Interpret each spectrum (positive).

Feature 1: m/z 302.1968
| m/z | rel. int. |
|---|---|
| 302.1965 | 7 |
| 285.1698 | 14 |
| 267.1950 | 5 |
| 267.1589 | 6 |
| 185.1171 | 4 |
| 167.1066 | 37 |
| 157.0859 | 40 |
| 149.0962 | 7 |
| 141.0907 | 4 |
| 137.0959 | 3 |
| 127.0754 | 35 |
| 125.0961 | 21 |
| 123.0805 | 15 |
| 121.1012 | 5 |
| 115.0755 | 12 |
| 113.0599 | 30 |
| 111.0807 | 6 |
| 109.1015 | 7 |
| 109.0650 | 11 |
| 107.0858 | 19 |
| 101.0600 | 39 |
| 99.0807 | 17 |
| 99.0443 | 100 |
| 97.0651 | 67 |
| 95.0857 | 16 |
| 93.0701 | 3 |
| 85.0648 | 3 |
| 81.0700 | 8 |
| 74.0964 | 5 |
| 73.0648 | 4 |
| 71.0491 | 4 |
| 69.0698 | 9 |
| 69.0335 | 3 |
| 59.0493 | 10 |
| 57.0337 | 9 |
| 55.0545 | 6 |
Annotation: Ion formula C15H28NO5+; adduct and structure open. Retention 335 s.
Assigned peaks: 302.1965 = C15H28NO5+ precursor; 285.1698 = C15H25O5+ (loss of NH3); 267.1589 = C15H23O4+ (loss of H2O + NH3); 185.1171 = C10H17O3+; 167.1066 = C10H15O2+; 157.0859 = C8H13O3+; 149.0962 = C10H13O+; 127.0754 = C7H11O2+; 125.0961 = C8H13O+; 123.0805 = C8H11O+; 121.1012 = C9H13+; 115.0755 = C6H11O2+; 113.0599 = C6H9O2+; 111.0807 = C7H11O+; 109.1015 = C8H13+; 109.0650 = C7H9O+; 107.0858 = C8H11+; 101.0600 = C5H9O2+; 99.0807 = C6H11O+; 99.0443 = C5H7O2+; 97.0651 = C6H9O+; 95.0857 = C7H11+; 81.0700 = C6H9+; 73.0648 = C4H9O+; 71.0491 = C4H7O+; 69.0698 = C5H9+; 59.0493 = C3H7O+; 57.0337 = C3H5O+; 55.0545 = C4H7+

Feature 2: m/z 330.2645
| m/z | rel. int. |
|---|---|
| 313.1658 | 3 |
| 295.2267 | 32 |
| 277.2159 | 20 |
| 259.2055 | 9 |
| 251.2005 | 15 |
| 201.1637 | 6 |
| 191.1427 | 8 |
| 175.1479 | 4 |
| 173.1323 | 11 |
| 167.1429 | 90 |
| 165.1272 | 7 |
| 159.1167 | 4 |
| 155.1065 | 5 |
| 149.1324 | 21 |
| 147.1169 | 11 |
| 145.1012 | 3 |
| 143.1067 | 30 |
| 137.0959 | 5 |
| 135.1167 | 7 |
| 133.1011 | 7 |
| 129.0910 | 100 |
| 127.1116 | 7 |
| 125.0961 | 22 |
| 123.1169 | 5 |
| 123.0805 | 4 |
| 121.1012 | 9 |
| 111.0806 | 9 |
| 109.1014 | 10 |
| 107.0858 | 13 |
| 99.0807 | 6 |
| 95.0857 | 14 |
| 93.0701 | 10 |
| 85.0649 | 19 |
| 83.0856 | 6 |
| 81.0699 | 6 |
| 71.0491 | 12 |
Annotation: Ion formula C18H36NO4+; adduct and structure open. Retention 336 s.
Assigned peaks: 295.2267 = C18H31O3+ (loss of H2O + NH3); 277.2159 = C18H29O2+ (loss of 2 H2O + NH3); 259.2055 = C18H27O+ (loss of H9NO3); 251.2005 = C16H27O2+ (loss of C2H9NO2); 201.1637 = C15H21+; 173.1323 = C13H17+; 167.1429 = C11H19O+; 165.1272 = C11H17O+; 155.1065 = C9H15O2+; 149.1324 = C11H17+; 147.1169 = C11H15+; 143.1067 = C8H15O2+; 137.0959 = C9H13O+; 135.1167 = C10H15+; 133.1011 = C10H13+; 129.0910 = C7H13O2+; 127.1116 = C8H15O+; 125.0961 = C8H13O+; 123.1169 = C9H15+; 121.1012 = C9H13+; 111.0806 = C7H11O+; 109.1014 = C8H13+; 107.0858 = C8H11+; 99.0807 = C6H11O+; 95.0857 = C7H11+; 93.0701 = C7H9+; 85.0649 = C5H9O+; 83.0856 = C6H11+; 81.0699 = C6H9+; 71.0491 = C4H7O+

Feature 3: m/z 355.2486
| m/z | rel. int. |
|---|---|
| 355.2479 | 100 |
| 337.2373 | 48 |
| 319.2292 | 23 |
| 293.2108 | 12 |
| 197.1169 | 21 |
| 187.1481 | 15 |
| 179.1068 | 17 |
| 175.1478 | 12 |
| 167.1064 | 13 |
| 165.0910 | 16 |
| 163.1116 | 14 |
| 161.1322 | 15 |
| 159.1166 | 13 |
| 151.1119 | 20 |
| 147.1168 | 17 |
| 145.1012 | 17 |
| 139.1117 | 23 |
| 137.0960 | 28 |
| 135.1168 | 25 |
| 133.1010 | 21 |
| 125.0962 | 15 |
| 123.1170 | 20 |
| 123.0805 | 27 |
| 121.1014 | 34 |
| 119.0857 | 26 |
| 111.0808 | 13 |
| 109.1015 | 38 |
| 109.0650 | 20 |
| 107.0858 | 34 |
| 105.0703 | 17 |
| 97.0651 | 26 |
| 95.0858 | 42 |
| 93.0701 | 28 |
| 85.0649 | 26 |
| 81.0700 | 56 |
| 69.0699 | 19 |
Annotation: Ion formula C20H35O5+; adduct and structure open. Retention 341 s.
Assigned peaks: 355.2479 = C20H35O5+ precursor; 337.2373 = C20H33O4+ (loss of H2O); 293.2108 = C18H29O3+ (loss of C2H6O2); 197.1169 = C11H17O3+; 187.1481 = C14H19+; 179.1068 = C11H15O2+; 175.1478 = C13H19+; 167.1064 = C10H15O2+; 165.0910 = C10H13O2+; 163.1116 = C11H15O+; 161.1322 = C12H17+; 159.1166 = C12H15+; 151.1119 = C10H15O+; 147.1168 = C11H15+; 145.1012 = C11H13+; 139.1117 = C9H15O+; 137.0960 = C9H13O+; 135.1168 = C10H15+; 133.1010 = C10H13+; 125.0962 = C8H13O+; 123.1170 = C9H15+; 123.0805 = C8H11O+; 121.1014 = C9H13+; 119.0857 = C9H11+; 111.0808 = C7H11O+; 109.1015 = C8H13+; 109.0650 = C7H9O+; 107.0858 = C8H11+; 105.0703 = C8H9+; 97.0651 = C6H9O+; 95.0858 = C7H11+; 93.0701 = C7H9+; 85.0649 = C5H9O+; 81.0700 = C6H9+; 69.0699 = C5H9+

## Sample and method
Source given for the study: Cyanobacteria
MS platform: Q Exactive
Preparation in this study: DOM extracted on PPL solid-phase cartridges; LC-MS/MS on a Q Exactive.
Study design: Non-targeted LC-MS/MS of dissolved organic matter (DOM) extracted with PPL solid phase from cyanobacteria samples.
Material: dissolved organic matter PPL extract
Extract: PPL solid phase extraction
Project: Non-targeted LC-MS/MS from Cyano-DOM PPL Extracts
